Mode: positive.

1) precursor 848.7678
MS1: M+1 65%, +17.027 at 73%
strong (>30%): 575.502 [C37H67O4+] 549.486 [C35H65O4+] 577.517 [C37H69O4+] 95.085 [C7H11+] 81.070 [C6H9+]
medium (5-30%): 109.101 [C8H13+] 83.085 [C6H11+] 551.503 [C35H67O4+] 97.101 [C7H13+] 71.086 [C5H11+]
Interpretation: [M+NH4]+ of TG 50:2, C53H98O6 (rule-based lipid annotation). Sum composition; the individual chains are not resolved. RT = 1489 s Energy setting: 27.5.

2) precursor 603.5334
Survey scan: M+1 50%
strong (>30%): 95.085 [C7H11+] 603.533 [precursor] 81.070 [C6H9+] 83.085 [C6H11+] 69.070 [C5H9+] 109.101 [C8H13+] 97.101 [C7H13+] 67.054 [C5H7+] 121.101 [C9H13+] 135.117 [C10H15+]
Interpretation: The ion is C39H71O4+. Likely class: Glycerolipids. (p = 1.00). RT = 1489 s Energy setting: 27.5.

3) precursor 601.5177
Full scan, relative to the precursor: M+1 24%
strong (>30%): 95.085 [C7H11+] 81.070 [C6H9+] 601.517 [precursor] 67.054 [C5H7+] 109.101 [C8H13+] 83.085 [C6H11+] 69.070 [C5H9+] 121.101 [C9H13+] 123.117 [C9H15+] 97.101 [C7H13+]
Interpretation: The ion is C39H69O4+. Likely class: Glycerolipids. (p = 0.99). RT = 1489 s Energy setting: 27.5.

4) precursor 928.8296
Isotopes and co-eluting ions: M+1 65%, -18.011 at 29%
strong (>30%): 95.085 [C7H11+] 629.548 [C41H73O4+] 81.070 [C6H9+] 109.101 [C8H13+] 83.085 [C6H11+] 121.101 [C9H13+] 97.101 [C7H13+] 605.548 [C39H73O4+] 71.086 [C5H11+] 67.054 [C5H7+]
Interpretation: [M+NH4]+ of TG 56:4, C59H106O6 (rule-based lipid annotation). Sum composition; the individual chains are not resolved. RT = 1490 s Energy setting: 27.5.

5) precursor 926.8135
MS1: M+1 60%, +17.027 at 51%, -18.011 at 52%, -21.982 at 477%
strong (>30%): 95.085 [C7H11+] 81.070 [C6H9+] 627.533 [C41H71O4+] 109.101 [C8H13+] 67.054 [C5H7+] 83.085 [C6H11+] 71.085 [C5H11+] 121.101 [C9H13+] 97.101 [C7H13+] 603.533 [C39H71O4+]
Interpretation: Tentative composition C59H108NO6+. RT = 1490 s Energy setting: 27.5.

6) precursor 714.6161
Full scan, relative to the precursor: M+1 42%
strong (>30%): 369.351 [C27H45+]
medium (5-30%): 147.116 [C11H15+] 161.132 [C12H17+] 135.117 [C10H15+] 175.148 [C13H19+] 109.101 [C8H13+] 95.085 [C7H11+] 149.132 [C11H17+] 243.210 [C18H27+] 203.179 [C15H23+]
Interpretation: Fragments are those of a cholesteryl ester. Mass fits CE 22:6, C49H76O2, as [M+NH4]+. Double-bond position and branching are not determined. RT = 1490 s Energy setting: 27.5.

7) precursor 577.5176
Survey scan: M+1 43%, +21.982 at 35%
strong (>30%): 95.085 [C7H11+] 577.517 [precursor] 57.070 [C4H9+] 71.086 [C5H11+] 81.070 [C6H9+] 83.085 [C6H11+] 109.101 [C8H13+] 97.101 [C7H13+] 85.101 [C6H13+] 69.070 [C5H9+]
Interpretation: The ion is C37H69O4+. (p = 1.00). RT = 1491 s Energy setting: 27.5.

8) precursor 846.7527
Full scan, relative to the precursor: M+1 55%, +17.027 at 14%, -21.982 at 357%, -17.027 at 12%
strong (>30%): 575.502 [C37H67O4+] 573.487 [C37H65O4+] 549.485 [C35H65O4+] 95.085 [C7H11+] 547.471 [C35H63O4+] 81.070 [C6H9+] 109.101 [C8H13+] 83.085 [C6H11+] 97.101 [C7H13+]
medium (5-30%): 123.116 [C9H15+]
Interpretation: Likely formula C53H96O6 ([M+NH4]+, ion C53H100NO6+). Likely class: Glycerolipids. (p = 0.96). RT = 1491 s Energy setting: 27.5.

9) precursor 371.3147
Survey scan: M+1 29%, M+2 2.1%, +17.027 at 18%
strong (>30%): 129.054 [C6H9O3+] 147.065 [C6H11O4+] 111.044 [C6H7O2+]
medium (5-30%): 101.059 [C5H9O2+] 71.085 [C5H11+] 57.070 [C4H9+]
Interpretation: [M+H]+ of Di(2-ethylhexyl) adipate (C22H42O4); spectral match. CCCCC(CC)COC(=O)CCCCC(=O)OCC(CC)CCCC. RT = 1492 s Energy setting: 27.5.

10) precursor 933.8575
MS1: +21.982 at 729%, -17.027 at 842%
strong (>30%): 102.128 [C6H16N+] 633.571 634.574 [C40H76NO4+] 95.085 [C7H11+] 74.096 [C4H12N+] 605.541
medium (5-30%): 81.070 [C6H9+] 632.568 83.085 [C6H11+] 69.070 [C5H9+]
Interpretation: The ion is C58H113N2O6+. This ion alone may not settle the call. (p = 0.97). RT = 1492 s Energy setting: 27.5.

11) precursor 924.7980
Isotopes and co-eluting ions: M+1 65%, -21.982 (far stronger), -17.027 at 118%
strong (>30%): 95.085 [C7H11+] 81.070 [C6H9+] 109.101 [C8H13+] 57.070 [C4H9+] 71.086 [C5H11+] 85.101 [C6H13+] 67.054 [C5H7+] 83.085 [C6H11+] 97.101 [C7H13+] 121.101 [C9H13+]
Interpretation: The ion is C59H106NO6+. Likely class: Glycerolipids. (p = 0.99). RT = 1493 s Energy setting: 27.5.

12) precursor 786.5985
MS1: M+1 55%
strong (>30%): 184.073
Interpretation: The ion is C44H85NO8P+. Likely class: Glycerophospholipids. (p = 1.00). RT = 1494 s Energy setting: 27.5.

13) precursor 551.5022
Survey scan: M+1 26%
strong (>30%): 57.070 [C4H9+] 71.086 [C5H11+] 85.101 [C6H13+] 95.085 [C7H11+] 551.503 [precursor] 83.085 [C6H11+] 109.101 [C8H13+] 81.070 [C6H9+]
medium (5-30%): 239.236 [C16H31O+] 69.070 [C5H9+]
Interpretation: The ion is C35H67O4+. Likely class: Glycerolipids. (p = 1.00). RT = 1495 s Energy setting: 27.5.

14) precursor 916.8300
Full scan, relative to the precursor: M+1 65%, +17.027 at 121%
strong (>30%): 617.549 [C40H73O4+] 603.534 [C39H71O4+] 95.085 [C7H11+] 81.070 [C6H9+] 83.086 [C6H11+]
medium (5-30%): 109.101 [C8H13+] 97.101 [C7H13+] 121.101 [C9H13+] 69.070 [C5H9+] 619.565 [C40H75O4+]
Interpretation: The ion is C58H110NO6+. Likely class: Glycerolipids. (p = 1.00). RT = 1495 s Energy setting: 27.5.

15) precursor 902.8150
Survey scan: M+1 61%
strong (>30%): 603.533 [C39H71O4+]
medium (5-30%): 95.085 [C7H11+] 81.070 [C6H9+] 265.252 [C18H33O+] 83.085 [C6H11+] 109.101 [C8H13+] 97.101 [C7H13+] 69.070 [C5H9+] 135.117 [C10H15+] 67.054 [C5H7+]
Interpretation: triacylglycerol; TG 54:3; C57H104O6; [M+NH4]+. Sum composition; the individual chains are not resolved. RT = 1498 s Energy setting: 27.5.

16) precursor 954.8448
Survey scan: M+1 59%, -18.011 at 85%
strong (>30%): 95.085 [C7H11+] 81.070 [C6H9+] 109.101 [C8H13+] 121.101 [C9H13+] 57.070 [C4H9+] 67.054 [C5H7+] 71.086 [C5H11+] 97.101 [C7H13+] 83.085 [C6H11+] 85.101 [C6H13+]
Interpretation: The ion is C61H112NO6+. Likely class: Glycerolipids. (p = 0.99). RT = 1498 s Energy setting: 27.5.

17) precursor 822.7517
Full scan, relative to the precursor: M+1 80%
strong (>30%): 549.486 [C35H65O4+] 551.502 [C35H67O4+]
medium (5-30%): 95.085 [C7H11+] 577.517 [C37H69O4+] 83.085 [C6H11+] 71.085 [C5H11+] 523.470 [C33H63O4+] 81.070 [C6H9+] 109.101 [C8H13+] 57.070 [C4H9+]
Interpretation: [M+NH4]+ of TG 48:1, C51H96O6 (rule-based lipid annotation). Sum composition; the individual chains are not resolved. RT = 1498 s Energy setting: 27.5.

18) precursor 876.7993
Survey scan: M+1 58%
strong (>30%): 577.518 [C37H69O4+] 603.533 [C39H71O4+]
medium (5-30%): 95.085 [C7H11+] 81.070 [C6H9+] 83.085 [C6H11+] 265.252 [C18H33O+] 109.101 [C8H13+] 97.101 [C7H13+] 57.070 [C4H9+] 69.070 [C5H9+]
Interpretation: Lipid: TG 52:2 (C55H102O6, [M+NH4]+). Only the total of carbons and double bonds is known. RT = 1500 s Energy setting: 27.5.

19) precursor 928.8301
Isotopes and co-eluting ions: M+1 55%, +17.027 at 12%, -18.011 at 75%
strong (>30%): 95.085 [C7H11+] 81.070 [C6H9+] 629.549 [C41H73O4+] 109.101 [C8H13+] 607.564 [C39H75O4+] 341.304 [C21H41O3+] 203.179 [C15H23+] 97.101 [C7H13+] 67.054 [C5H7+] 57.070 [C4H9+]
Interpretation: Lipid: TG 56:4 (C59H106O6, [M+NH4]+). Sum composition; the individual chains are not resolved. RT = 1501 s Energy setting: 27.5.

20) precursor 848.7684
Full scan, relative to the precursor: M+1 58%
strong (>30%): 575.502 [C37H67O4+] 549.487 [C35H65O4+] 577.517 [C37H69O4+] 95.085 [C7H11+] 81.070 [C6H9+] 83.085 [C6H11+]
medium (5-30%): 109.101 [C8H13+] 551.502 [C35H67O4+] 71.086 [C5H11+] 97.101 [C7H13+]
Interpretation: Level 3: TG 50:2 | C53H98O6 | [M+NH4]+. Sum composition; the individual chains are not resolved. RT = 1501 s Energy setting: 27.5.

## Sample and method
MS platform: Thermo Q Exactive Orbitrap
Run type: pooled QC
Method: positive mode
Sample metadata: chromatography: Reversed phase; Imtakt Cadenza CD-C18 (150 x 2.1mm, 3um); treatment: Control Diet; material: Heart; genotype: CHCHD10 S55L Het
Data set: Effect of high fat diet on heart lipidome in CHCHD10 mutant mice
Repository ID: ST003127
